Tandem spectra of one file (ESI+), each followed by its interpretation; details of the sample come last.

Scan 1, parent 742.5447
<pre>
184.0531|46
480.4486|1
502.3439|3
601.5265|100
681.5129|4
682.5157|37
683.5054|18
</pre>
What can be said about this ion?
[M+H]+ of PE 36:3, C41H76NO8P (rule-based lipid annotation). RT 1208 s.
Peak formulas, by exact mass: 683.5054 C39H72O7P+ (loss of C2H5NO)

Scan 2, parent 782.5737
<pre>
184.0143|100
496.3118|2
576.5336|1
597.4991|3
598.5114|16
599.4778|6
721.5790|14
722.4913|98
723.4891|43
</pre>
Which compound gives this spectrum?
Ion formula C44H81NO8P+; adduct and structure open. Class: Glycerophospholipids. RT 1141 s.
Peak formulas, by exact mass: 722.4913 C41H71O8P+•

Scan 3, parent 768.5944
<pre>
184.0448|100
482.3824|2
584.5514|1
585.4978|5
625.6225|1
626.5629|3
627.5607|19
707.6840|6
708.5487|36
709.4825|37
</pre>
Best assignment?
Ion formula C44H83NO7P+; adduct and structure open. Class: Glycerophospholipids. RT 1209 s.
Peak formulas, by exact mass: 708.5487 C42H77O6P+•

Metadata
Source: Homo sapiens
Instrument: LTQ Orbitrap Velos
Study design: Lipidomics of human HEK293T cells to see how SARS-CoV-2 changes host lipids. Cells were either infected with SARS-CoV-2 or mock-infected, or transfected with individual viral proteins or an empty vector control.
Strain: HEK293T
Time: 48 h
Material: cells
Treatment: viral protein NSP12 plasmid
Study: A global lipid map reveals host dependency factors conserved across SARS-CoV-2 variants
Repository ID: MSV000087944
